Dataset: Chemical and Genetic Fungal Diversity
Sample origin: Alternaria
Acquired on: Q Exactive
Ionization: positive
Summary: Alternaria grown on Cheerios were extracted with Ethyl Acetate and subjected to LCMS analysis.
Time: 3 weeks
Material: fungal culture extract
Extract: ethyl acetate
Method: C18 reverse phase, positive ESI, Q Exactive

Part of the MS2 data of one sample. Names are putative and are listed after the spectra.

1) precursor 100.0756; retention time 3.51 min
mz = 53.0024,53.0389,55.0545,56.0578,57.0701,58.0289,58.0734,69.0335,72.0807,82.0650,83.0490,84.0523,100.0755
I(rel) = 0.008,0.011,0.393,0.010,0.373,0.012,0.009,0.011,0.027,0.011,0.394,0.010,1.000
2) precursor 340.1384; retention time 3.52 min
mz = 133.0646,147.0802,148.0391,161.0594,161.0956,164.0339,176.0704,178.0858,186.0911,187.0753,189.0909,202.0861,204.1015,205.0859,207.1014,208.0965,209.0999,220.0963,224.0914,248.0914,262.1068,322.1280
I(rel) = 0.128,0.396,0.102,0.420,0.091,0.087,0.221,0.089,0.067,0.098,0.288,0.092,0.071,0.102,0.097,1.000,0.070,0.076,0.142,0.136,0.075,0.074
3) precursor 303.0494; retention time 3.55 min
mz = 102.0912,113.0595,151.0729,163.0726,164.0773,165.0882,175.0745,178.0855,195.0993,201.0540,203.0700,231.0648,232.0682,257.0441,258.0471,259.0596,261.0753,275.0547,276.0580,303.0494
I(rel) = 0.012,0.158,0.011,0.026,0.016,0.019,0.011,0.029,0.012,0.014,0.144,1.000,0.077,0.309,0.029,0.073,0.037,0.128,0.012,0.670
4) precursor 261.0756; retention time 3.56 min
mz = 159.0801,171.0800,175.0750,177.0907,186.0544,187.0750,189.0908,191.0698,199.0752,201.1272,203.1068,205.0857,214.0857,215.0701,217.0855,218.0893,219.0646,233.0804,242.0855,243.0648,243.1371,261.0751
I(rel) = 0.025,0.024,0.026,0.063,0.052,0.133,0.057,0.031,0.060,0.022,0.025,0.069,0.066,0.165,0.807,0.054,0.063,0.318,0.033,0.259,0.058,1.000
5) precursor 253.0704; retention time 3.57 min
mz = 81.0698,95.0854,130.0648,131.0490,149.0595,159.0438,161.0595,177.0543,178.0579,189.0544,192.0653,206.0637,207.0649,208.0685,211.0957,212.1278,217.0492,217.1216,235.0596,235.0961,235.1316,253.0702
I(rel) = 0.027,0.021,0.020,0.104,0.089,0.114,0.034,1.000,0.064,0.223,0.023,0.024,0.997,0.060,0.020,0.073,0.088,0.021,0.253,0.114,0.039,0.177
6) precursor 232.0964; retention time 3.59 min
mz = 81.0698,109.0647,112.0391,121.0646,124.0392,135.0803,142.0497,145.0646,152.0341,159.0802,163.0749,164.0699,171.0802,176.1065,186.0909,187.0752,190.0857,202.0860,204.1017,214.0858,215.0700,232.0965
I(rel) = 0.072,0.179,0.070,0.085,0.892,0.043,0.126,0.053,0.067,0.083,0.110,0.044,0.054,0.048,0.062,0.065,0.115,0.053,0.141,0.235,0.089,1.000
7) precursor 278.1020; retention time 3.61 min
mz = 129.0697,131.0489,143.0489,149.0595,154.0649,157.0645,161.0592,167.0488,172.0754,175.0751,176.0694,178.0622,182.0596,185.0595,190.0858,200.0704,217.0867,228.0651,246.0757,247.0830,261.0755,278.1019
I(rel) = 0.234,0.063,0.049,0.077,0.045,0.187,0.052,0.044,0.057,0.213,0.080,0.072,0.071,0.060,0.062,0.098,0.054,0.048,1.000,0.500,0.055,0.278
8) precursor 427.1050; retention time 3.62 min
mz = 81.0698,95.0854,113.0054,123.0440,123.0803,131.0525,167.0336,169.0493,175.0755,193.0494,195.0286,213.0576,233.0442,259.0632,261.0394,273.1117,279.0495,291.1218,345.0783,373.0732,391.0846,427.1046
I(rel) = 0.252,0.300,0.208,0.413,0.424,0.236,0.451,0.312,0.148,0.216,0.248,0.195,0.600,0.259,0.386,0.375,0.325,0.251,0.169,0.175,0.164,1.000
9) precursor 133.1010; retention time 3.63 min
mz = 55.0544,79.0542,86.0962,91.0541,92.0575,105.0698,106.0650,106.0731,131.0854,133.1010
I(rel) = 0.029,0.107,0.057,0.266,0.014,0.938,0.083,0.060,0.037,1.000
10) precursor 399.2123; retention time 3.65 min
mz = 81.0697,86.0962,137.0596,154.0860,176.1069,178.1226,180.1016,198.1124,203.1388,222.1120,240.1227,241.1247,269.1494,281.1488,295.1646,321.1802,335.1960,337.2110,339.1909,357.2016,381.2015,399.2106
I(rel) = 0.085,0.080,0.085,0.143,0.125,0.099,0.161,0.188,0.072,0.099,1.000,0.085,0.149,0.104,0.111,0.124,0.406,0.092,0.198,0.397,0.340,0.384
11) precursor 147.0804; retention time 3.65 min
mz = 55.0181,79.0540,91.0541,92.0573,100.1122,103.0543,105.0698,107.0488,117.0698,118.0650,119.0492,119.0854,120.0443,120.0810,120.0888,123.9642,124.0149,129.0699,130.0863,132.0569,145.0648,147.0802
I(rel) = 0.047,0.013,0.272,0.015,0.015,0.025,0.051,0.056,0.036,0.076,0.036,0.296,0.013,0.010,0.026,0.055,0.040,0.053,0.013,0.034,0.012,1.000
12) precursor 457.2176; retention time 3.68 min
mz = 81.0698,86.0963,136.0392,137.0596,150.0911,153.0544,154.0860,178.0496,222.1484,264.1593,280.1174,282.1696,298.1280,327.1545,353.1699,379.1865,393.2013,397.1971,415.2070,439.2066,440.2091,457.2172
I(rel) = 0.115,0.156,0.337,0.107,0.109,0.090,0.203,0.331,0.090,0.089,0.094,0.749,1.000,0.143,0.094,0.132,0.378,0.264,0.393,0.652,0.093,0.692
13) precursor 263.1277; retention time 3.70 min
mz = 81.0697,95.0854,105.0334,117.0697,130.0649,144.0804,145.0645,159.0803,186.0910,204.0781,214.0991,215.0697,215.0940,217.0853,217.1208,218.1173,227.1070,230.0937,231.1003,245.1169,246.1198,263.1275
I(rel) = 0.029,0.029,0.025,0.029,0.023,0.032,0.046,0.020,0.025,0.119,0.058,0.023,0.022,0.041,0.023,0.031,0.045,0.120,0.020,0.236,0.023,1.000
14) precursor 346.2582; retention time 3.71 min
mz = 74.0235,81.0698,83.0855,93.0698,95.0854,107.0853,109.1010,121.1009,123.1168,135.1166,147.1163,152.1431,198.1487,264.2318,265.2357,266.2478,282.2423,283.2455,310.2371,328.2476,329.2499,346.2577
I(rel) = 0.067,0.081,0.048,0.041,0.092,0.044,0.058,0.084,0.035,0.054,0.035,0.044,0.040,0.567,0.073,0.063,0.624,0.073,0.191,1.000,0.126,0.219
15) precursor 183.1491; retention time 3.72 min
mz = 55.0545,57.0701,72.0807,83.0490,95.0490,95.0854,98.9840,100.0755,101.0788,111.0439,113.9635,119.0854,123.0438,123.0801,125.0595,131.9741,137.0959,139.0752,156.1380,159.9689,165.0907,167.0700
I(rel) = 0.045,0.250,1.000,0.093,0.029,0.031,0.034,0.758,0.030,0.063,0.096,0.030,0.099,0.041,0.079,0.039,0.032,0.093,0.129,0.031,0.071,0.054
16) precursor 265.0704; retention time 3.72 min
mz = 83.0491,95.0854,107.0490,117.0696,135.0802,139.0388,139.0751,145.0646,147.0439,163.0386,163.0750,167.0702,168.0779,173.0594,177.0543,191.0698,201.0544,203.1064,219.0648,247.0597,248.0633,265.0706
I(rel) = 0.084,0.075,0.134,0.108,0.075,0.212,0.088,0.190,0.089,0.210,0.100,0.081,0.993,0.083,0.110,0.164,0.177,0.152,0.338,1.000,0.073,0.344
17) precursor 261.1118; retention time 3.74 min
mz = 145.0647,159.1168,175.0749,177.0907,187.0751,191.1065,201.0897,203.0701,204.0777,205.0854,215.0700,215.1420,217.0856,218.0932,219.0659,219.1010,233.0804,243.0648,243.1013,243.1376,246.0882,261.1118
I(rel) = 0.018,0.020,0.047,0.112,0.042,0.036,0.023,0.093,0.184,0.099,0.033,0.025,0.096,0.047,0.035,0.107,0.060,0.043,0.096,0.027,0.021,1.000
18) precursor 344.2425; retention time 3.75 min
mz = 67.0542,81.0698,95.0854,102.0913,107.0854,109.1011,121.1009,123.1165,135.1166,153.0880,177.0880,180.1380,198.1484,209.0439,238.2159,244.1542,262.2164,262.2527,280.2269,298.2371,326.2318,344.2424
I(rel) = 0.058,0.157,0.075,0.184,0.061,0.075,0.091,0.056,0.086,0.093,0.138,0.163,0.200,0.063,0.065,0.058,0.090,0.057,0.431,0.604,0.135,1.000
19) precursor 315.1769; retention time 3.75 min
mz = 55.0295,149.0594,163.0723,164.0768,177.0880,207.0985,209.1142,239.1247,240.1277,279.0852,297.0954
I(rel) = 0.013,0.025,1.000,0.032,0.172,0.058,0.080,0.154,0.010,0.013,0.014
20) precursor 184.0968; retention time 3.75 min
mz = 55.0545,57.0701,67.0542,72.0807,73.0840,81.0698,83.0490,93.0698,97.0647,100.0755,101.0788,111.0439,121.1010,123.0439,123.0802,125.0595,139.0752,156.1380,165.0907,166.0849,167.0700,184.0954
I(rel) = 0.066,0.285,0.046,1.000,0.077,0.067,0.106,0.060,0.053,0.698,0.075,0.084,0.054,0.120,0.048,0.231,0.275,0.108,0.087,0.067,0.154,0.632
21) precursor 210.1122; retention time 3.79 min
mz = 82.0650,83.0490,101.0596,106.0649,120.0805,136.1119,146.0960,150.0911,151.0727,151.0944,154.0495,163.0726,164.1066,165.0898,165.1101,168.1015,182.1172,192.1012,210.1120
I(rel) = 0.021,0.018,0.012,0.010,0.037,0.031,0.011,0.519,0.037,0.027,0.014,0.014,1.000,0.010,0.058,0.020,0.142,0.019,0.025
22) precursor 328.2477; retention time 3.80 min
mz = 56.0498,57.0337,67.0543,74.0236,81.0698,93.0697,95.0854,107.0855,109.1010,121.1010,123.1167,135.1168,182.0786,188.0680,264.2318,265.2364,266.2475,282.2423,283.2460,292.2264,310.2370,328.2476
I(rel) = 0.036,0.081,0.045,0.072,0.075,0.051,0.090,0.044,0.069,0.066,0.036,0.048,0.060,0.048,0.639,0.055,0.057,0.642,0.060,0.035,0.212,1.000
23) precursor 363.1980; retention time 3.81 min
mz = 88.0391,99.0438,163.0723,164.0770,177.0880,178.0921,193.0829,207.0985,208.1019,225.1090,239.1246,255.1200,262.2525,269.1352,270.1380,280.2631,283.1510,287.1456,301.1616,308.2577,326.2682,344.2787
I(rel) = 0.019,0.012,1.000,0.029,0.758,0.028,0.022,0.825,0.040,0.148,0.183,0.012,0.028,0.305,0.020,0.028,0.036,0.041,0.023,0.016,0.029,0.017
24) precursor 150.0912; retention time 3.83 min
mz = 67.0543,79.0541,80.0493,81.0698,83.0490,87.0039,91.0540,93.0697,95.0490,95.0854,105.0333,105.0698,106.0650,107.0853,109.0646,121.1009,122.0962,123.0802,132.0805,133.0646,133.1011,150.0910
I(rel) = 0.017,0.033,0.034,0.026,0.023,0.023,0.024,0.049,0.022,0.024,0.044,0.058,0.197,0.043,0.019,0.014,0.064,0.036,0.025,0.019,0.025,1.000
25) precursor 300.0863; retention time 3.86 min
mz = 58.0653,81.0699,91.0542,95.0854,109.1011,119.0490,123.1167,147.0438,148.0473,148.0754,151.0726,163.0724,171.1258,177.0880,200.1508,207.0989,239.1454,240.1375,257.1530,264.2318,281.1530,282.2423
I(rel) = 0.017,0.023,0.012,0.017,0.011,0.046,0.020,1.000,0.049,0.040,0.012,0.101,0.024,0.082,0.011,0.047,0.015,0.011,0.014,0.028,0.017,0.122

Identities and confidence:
1 (100.0756): Composition C5H10NO+; not identified further.
Peak formulas, by exact mass: 100.0755 C5H10NO+ (precursor) | 83.0490 C5H7O+ (loss of NH3) | 72.0807 C4H10N+ (loss of CO) | 57.0701 C4H9+ (loss of HNCO) | 55.0545 C4H7+ (loss of CH3NO)
2 (340.1384): C16H22NO7+; most likely C16H21NO7 as [M+H]+. No structure assigned. Estimated probability 0.98.
Peak formulas, by exact mass: 322.1280 C16H20NO6+ (loss of H2O) | 262.1068 C14H16NO4+ (loss of C2H6O3) | 248.0914 C13H14NO4+ (loss of C3H8O3) | 224.0914 C11H14NO4+ | 220.0963 C12H14NO3+ | 208.0965 C11H14NO3+ | 207.1014 C12H15O3+ | 205.0859 C12H13O3+ | 204.1015 C12H14NO2+ | 202.0861 C12H12NO2+ | 189.0909 C12H13O2+ | 187.0753 C12H11O2+ | 186.0911 C12H12NO+ | 178.0858 C10H12NO2+ | 176.0704 C10H10NO2+ | 164.0339 C8H6NO3+ | 161.0956 C11H13O+ | 161.0594 C10H9O2+ | 148.0391 C8H6NO2+ | 147.0802 C10H11O+ | 133.0646 C9H9O+
3 (303.0494): Composition C15H11O7+; not identified further. Estimated probability 1.00.
Peak formulas, by exact mass: 303.0494 C15H11O7+ (precursor) | 275.0547 C14H11O6+ (loss of CO) | 259.0596 C14H11O5+ (loss of CO2) | 257.0441 C14H9O5+ (loss of CH2O2) | 231.0648 C13H11O4+ (loss of C2O3) | 203.0700 C12H11O3+ (loss of C3O4)
4 (261.0756): Composition C14H13O5+; not identified further.
Peak formulas, by exact mass: 261.0751 C14H13O5+ (precursor) | 243.0648 C14H11O4+ (loss of H2O) | 233.0804 C13H13O4+ (loss of CO) | 219.0646 C12H11O4+ (loss of C2H2O) | 217.0855 C13H13O3+ (loss of CO2) | 215.0701 C13H11O3+ (loss of CH2O2) | 205.0857 C12H13O3+ (loss of C2O2) | 199.0752 C13H11O2+ (loss of CH2O3) | 189.0908 C12H13O2+ (loss of C2O3) | 187.0750 C12H11O2+ (loss of C2H2O3) | 177.0907 C11H13O2+ (loss of C3O3)
5 (253.0704): C12H13O6+; most likely C12H12O6 as [M+H]+. No structure assigned.
Peak formulas, by exact mass: 253.0702 C12H13O6+ (precursor) | 235.0596 C12H11O5+ (loss of H2O) | 217.0492 C12H9O4+ (loss of 2 H2O) | 207.0649 C11H11O4+ (loss of CH2O2) | 189.0544 C11H9O3+ (loss of CH2O2 + H2O) | 177.0543 C10H9O3+ (loss of C2H4O3) | 159.0438 C10H7O2+ (loss of C2H6O4) | 149.0595 C9H9O2+ | 131.0490 C9H7O+
6 (232.0964): Composition C13H14NO3+; not identified further.
Peak formulas, by exact mass: 232.0965 C13H14NO3+ (precursor) | 215.0700 C13H11O3+ (loss of NH3) | 214.0858 C13H12NO2+ (loss of H2O) | 204.1017 C12H14NO2+ (loss of CO) | 202.0860 C12H12NO2+ (loss of CH2O) | 190.0857 C11H12NO2+ (loss of C2H2O) | 187.0752 C12H11O2+ (loss of CH3NO) | 186.0909 C12H12NO+ (loss of CH2O2) | 176.1065 C11H14NO+ (loss of C2O2) | 171.0802 C12H11O+ (loss of CH3NO2) | 164.0699 C9H10NO2+ (loss of C4H4O) | 163.0749 C10H11O2+ (loss of C3H3NO) | 159.0802 C11H11O+ (loss of C2H3NO2) | 152.0341 C7H6NO3+ (loss of C6H8) | 145.0646 C10H9O+ (loss of C3H5NO2) | 142.0497 C6H8NO3+ (loss of C7H6) | 135.0803 C9H11O+ (loss of C4H3NO2) | 124.0392 C6H6NO2+ | 121.0646 C8H9O+ | 112.0391 C5H6NO2+ | 109.0647 C7H9O+ | 81.0698 C6H9+
7 (278.1020): Composition C14H16NO5+; not identified further.
Peak formulas, by exact mass: 278.1019 C14H16NO5+ (precursor) | 261.0755 C14H13O5+ (loss of NH3) | 247.0830 C13H13NO4+• | 246.0757 C13H12NO4+ (loss of CH4O) | 228.0651 C13H10NO3+ (loss of CH6O2) | 200.0704 C12H10NO2+ (loss of C2H6O3) | 190.0858 C11H12NO2+ (loss of C3H4O3) | 185.0595 C12H9O2+ (loss of C2H7NO3) | 182.0596 C12H8NO+ (loss of C2H8O4) | 176.0694 C10H10NO2+ | 175.0751 C11H11O2+ | 172.0754 C11H10NO+ | 167.0488 C12H7O+ | 161.0592 C10H9O2+ | 157.0645 C11H9O+ | 154.0649 C11H8N+ | 149.0595 C9H9O2+ | 143.0489 C10H7O+ | 131.0489 C9H7O+ | 129.0697 C10H9+
8 (427.1050): Composition C19H23O9S+; not identified further.
Peak formulas, by exact mass: 427.1046 C19H23O9S+ (precursor) | 391.0846 C19H19O7S+ (loss of 2 H2O) | 373.0732 C19H17O6S+ (loss of 3 H2O) | 345.0783 C18H17O5S+ (loss of CH6O4) | 291.1218 C16H19O5+ | 279.0495 C13H11O7+ | 273.1117 C16H17O4+ | 261.0394 C13H9O6+ | 259.0632 C11H15O5S+ | 233.0442 C12H9O5+ | 213.0576 C10H13O3S+ | 195.0286 C9H7O5+ | 193.0494 C10H9O4+ | 175.0755 C11H11O2+ | 169.0493 C8H9O4+ | 167.0336 C8H7O4+ | 131.0525 C6H11OS+ | 123.0803 C8H11O+ | 123.0440 C7H7O2+ | 113.0054 C5H5OS+ | 95.0854 C7H11+ | 81.0698 C6H9+
9 (133.1010): Composition C10H13+; not identified further.
Peak formulas, by exact mass: 133.1010 C10H13+ (precursor) | 105.0698 C8H9+ (loss of C2H4) | 91.0541 C7H7+ (loss of C3H6) | 79.0542 C6H7+ (loss of C4H6)
10 (399.2123): C19H31N2O7+; most likely C19H30N2O7 as [M+H]+. No structure assigned.
Peak formulas, by exact mass: 399.2106 C19H31N2O7+ (precursor) | 381.2015 C19H29N2O6+ (loss of H2O) | 357.2016 C17H29N2O6+ (loss of C2H2O) | 339.1909 C17H27N2O5+ (loss of C2H4O2) | 337.2110 C18H29N2O4+ (loss of CH2O3) | 335.1960 C18H27N2O4+ (loss of CH2O2 + H2O) | 321.1802 C17H25N2O4+ (loss of C2H6O3) | 295.1646 C15H23N2O4+ | 281.1488 C14H21N2O4+ | 269.1494 C13H21N2O4+ | 240.1227 C12H18NO4+ | 222.1120 C12H16NO3+ | 203.1388 C9H19N2O3+ | 198.1124 C10H16NO3+ | 180.1016 C10H14NO2+ | 178.1226 C11H16NO+ | 176.1069 C11H14NO+ | 154.0860 C8H12NO2+ | 137.0596 C8H9O2+ | 86.0962 C5H12N+ | 81.0697 C6H9+
11 (147.0804): Composition C10H11O+; not identified further.
Peak formulas, by exact mass: 147.0802 C10H11O+ (precursor) | 132.0569 C9H8O+• | 129.0699 C10H9+ (loss of H2O) | 119.0854 C9H11+ (loss of CO) | 119.0492 C8H7O+ (loss of C2H4) | 117.0698 C9H9+ (loss of CH2O) | 107.0488 C7H7O+ (loss of C3H4) | 105.0698 C8H9+ (loss of C2H2O) | 103.0543 C8H7+ (loss of C2H4O) | 91.0541 C7H7+ (loss of C3H4O) | 79.0540 C6H7+ (loss of C4H4O) | 55.0181 C3H3O+ (loss of C7H8)
12 (457.2176): C21H33N2O9+; most likely C21H32N2O9 as [M+H]+. No structure assigned. Class: Carboxylic acids and derivatives.
Peak formulas, by exact mass: 457.2172 C21H33N2O9+ (precursor) | 439.2066 C21H31N2O8+ (loss of H2O) | 415.2070 C19H31N2O8+ (loss of C2H2O) | 397.1971 C19H29N2O7+ (loss of C2H4O2) | 393.2013 C20H29N2O6+ (loss of CH2O2 + H2O) | 379.1865 C19H27N2O6+ (loss of C2H6O3) | 353.1699 C17H25N2O6+ | 327.1545 C15H23N2O6+ | 298.1280 C14H20NO6+ | 282.1696 C15H24NO4+ | 280.1174 C14H18NO5+ | 264.1593 C15H22NO3+ | 222.1484 C13H20NO2+ | 178.0496 C9H8NO3+ | 154.0860 C8H12NO2+ | 153.0544 C8H9O3+ | 150.0911 C9H12NO+ | 137.0596 C8H9O2+ | 136.0392 C7H6NO2+ | 86.0963 C5H12N+ | 81.0698 C6H9+
13 (263.1277): Composition C15H19O4+; not identified further.
Peak formulas, by exact mass: 263.1275 C15H19O4+ (precursor) | 245.1169 C15H17O3+ (loss of H2O) | 231.1003 C14H15O3+ (loss of CH4O) | 230.0937 C14H14O3+• | 227.1070 C15H15O2+ (loss of 2 H2O) | 217.0853 C13H13O3+ (loss of C2H6O) | 215.0697 C13H11O3+ (loss of C2H8O) | 214.0991 C14H14O2+• | 204.0781 C12H12O3+• | 159.0803 C11H11O+ | 145.0645 C10H9O+ | 117.0697 C9H9+ | 105.0334 C7H5O+ | 95.0854 C7H11+ | 81.0697 C6H9+
14 (346.2582): C18H36NO5+; most likely C18H35NO5 as [M+H]+. No structure assigned. Estimated probability 0.98.
Peak formulas, by exact mass: 346.2577 C18H36NO5+ (precursor) | 328.2476 C18H34NO4+ (loss of H2O) | 310.2371 C18H32NO3+ (loss of 2 H2O) | 282.2423 C17H32NO2+ (loss of CH2O2 + H2O) | 266.2478 C17H32NO+ (loss of CH4O4) | 264.2318 C17H30NO+ (loss of CH6O4) | 152.1431 C10H18N+ | 135.1166 C10H15+ | 109.1010 C8H13+ | 107.0853 C8H11+ | 95.0854 C7H11+ | 93.0698 C7H9+ | 83.0855 C6H11+ | 81.0698 C6H9+ | 74.0235 C2H4NO2+
15 (183.1491): Composition C10H19N2O+; not identified further. Estimated probability 1.00.
Peak formulas, by exact mass: 156.1380 C9H18NO+ (loss of HCN) | 123.0801 C8H11O+ (loss of C2H8N2) | 100.0755 C5H10NO+ (loss of C5H9N) | 83.0490 C5H7O+ | 72.0807 C4H10N+ | 57.0701 C4H9+ | 55.0545 C4H7+
16 (265.0704): Composition C13H13O6+; not identified further. Estimated probability 1.00.
Peak formulas, by exact mass: 265.0706 C13H13O6+ (precursor) | 247.0597 C13H11O5+ (loss of H2O) | 219.0648 C12H11O4+ (loss of CH2O2) | 201.0544 C12H9O3+ (loss of CH2O2 + H2O) | 191.0698 C11H11O3+ (loss of C2H2O3) | 177.0543 C10H9O3+ (loss of C3H4O3) | 173.0594 C11H9O2+ (loss of C2H4O4) | 167.0702 C9H11O3+ (loss of C4H2O3) | 163.0750 C10H11O2+ | 163.0386 C9H7O3+ | 147.0439 C9H7O2+ | 145.0646 C10H9O+ | 139.0388 C7H7O3+ | 135.0802 C9H11O+ | 117.0696 C9H9+ | 107.0490 C7H7O+ | 83.0491 C5H7O+
17 (261.1118): Composition C15H17O4+; not identified further.
Peak formulas, by exact mass: 261.1118 C15H17O4+ (precursor) | 246.0882 C14H14O4+• | 243.1013 C15H15O3+ (loss of H2O) | 233.0804 C13H13O4+ (loss of C2H4) | 219.1010 C13H15O3+ (loss of C2H2O) | 218.0932 C13H14O3+• | 217.0856 C13H13O3+ (loss of C2H4O) | 215.0700 C13H11O3+ (loss of C2H6O) | 205.0854 C12H13O3+ (loss of C3H4O) | 204.0777 C12H12O3+• | 203.0701 C12H11O3+ (loss of C3H6O) | 201.0897 C13H13O2+ (loss of C2H4O2) | 191.1065 C12H15O2+ (loss of C3H2O2) | 187.0751 C12H11O2+ (loss of C3H6O2) | 177.0907 C11H13O2+ (loss of C4H4O2) | 175.0749 C11H11O2+ (loss of C4H6O2) | 159.1168 C12H15+ | 145.0647 C10H9O+
18 (344.2425): C18H34NO5+; most likely C18H33NO5 as [M+H]+. No structure assigned. Estimated probability 0.93.
Peak formulas, by exact mass: 344.2424 C18H34NO5+ (precursor) | 326.2318 C18H32NO4+ (loss of H2O) | 298.2371 C17H32NO3+ (loss of CH2O2) | 280.2269 C17H30NO2+ (loss of CH2O2 + H2O) | 262.2164 C17H28NO+ (loss of CH6O4) | 244.1542 C12H22NO4+ | 238.2159 C15H28NO+ | 198.1484 C11H20NO2+ | 180.1380 C11H18NO+ | 135.1166 C10H15+ | 123.1165 C9H15+ | 109.1011 C8H13+ | 107.0854 C8H11+ | 102.0913 C5H12NO+ | 95.0854 C7H11+ | 81.0698 C6H9+ | 67.0542 C5H7+
19 (315.1769): Composition C12H23N6O4+; not identified further. Another ion of the same compound would help confirm this. Estimated probability 0.94.
Peak formulas, by exact mass: 239.1247 C9H15N6O2+ (loss of C3H8O2) | 209.1142 C8H13N6O+ | 163.0723 C6H7N6+
20 (184.0968): C9H14NO3+; most likely C9H13NO3 as [M+H]+. No structure assigned. Estimated probability 0.85.
Candidates for C9H13NO3 [M+H]+, with the chance of each: 25% 3-Aipta, CC(=O)C1=C(O)C(C(C)C)NC1=O | 9% 5-ethyl-3-(1-hydroxyethylidene)piperidine-2,4-dione, CCC1CNC(=O)C(=C(C)O)C1=O | 66% something else
Peak formulas, by exact mass: 184.0954 C9H14NO3+ (precursor) | 167.0700 C9H11O3+ (loss of NH3) | 139.0752 C8H11O2+ (loss of CH3NO) | 125.0595 C7H9O2+ (loss of C2H5NO) | 123.0802 C8H11O+ (loss of CH3NO2) | 123.0439 C7H7O2+ (loss of C2H7NO) | 111.0439 C6H7O2+ (loss of C3H7NO) | 100.0755 C5H10NO+ (loss of C4H4O2) | 97.0647 C6H9O+ (loss of C3H5NO2) | 93.0698 C7H9+ (loss of C2H5NO3) | 83.0490 C5H7O+ | 81.0698 C6H9+ | 72.0807 C4H10N+ | 67.0542 C5H7+ | 57.0701 C4H9+ | 55.0545 C4H7+
21 (210.1122): Composition C11H16NO3+; not identified further. Estimated probability 1.00.
Peak formulas, by exact mass: 210.1120 C11H16NO3+ (precursor) | 182.1172 C10H16NO2+ (loss of CO) | 164.1066 C10H14NO+ (loss of CH2O2) | 150.0911 C9H12NO+ (loss of C2H4O2)
22 (328.2477): Composition C18H34NO4+; not identified further. Estimated probability 1.00.
Candidates for C18H33NO4 [M+H]+, with the chance of each: 14% NC(CCCCCCC=CCCCCCCCC(=O)O)C(=O)O (in silico) | 86% something else
Peak formulas, by exact mass: 328.2476 C18H34NO4+ (precursor) | 310.2370 C18H32NO3+ (loss of H2O) | 292.2264 C18H30NO2+ (loss of 2 H2O) | 282.2423 C17H32NO2+ (loss of CH2O2) | 266.2475 C17H32NO+ (loss of CH2O3) | 264.2318 C17H30NO+ (loss of CH2O2 + H2O) | 135.1168 C10H15+ | 123.1167 C9H15+ | 109.1010 C8H13+ | 107.0855 C8H11+ | 95.0854 C7H11+ | 93.0697 C7H9+ | 81.0698 C6H9+ | 74.0236 C2H4NO2+ | 67.0543 C5H7+ | 57.0337 C3H5O+ | 56.0498 C3H6N+
23 (363.1980): C13H27N6O6+; most likely C13H26N6O6 as [M+H]+. No structure assigned. Estimated probability 0.94.
Candidates for C13H26N6O6 [M+H]+, with the chance of each: 46% COCN(CO)c1nc(N(CO)COC)nc(N(COC)COC)n1 | 23% COCN(COC)c1nc(N(CO)CO)nc(N(COC)COC)n1 | 31% something else
Peak formulas, by exact mass: 287.1456 C10H19N6O4+ (loss of C3H8O2) | 269.1352 C10H17N6O3+ (loss of C3H10O3) | 177.0880 C7H9N6+ | 163.0723 C6H7N6+
24 (150.0912): Composition C9H12NO+; not identified further. Possibly an in-source product of 21.
Peak formulas, by exact mass: 150.0910 C9H12NO+ (precursor) | 133.0646 C9H9O+ (loss of NH3) | 132.0805 C9H10N+ (loss of H2O) | 123.0802 C8H11O+ (loss of HCN) | 122.0962 C8H12N+ (loss of CO) | 109.0646 C7H9O+ (loss of C2H3N) | 107.0853 C8H11+ (loss of HNCO) | 106.0650 C7H8N+ (loss of C2H4O) | 105.0698 C8H9+ (loss of CH3NO) | 105.0333 C7H5O+ (loss of C2H7N) | 95.0854 C7H11+ (loss of C2HNO) | 95.0490 C6H7O+ (loss of C3H5N) | 93.0697 C7H9+ (loss of C2H3NO) | 91.0540 C7H7+ (loss of C2H5NO) | 83.0490 C5H7O+ (loss of C4H5N) | 81.0698 C6H9+ (loss of C3H3NO) | 80.0493 C5H6N+ (loss of C4H6O) | 79.0541 C6H7+ (loss of C3H5NO) | 67.0543 C5H7+ (loss of C4H5NO)
25 (300.0863): Composition C16H14NO5+; not identified further. Estimated probability 1.00.
Peak formulas, by exact mass: 148.0754 C9H10NO+ | 147.0438 C9H7O2+ | 119.0490 C8H7O+
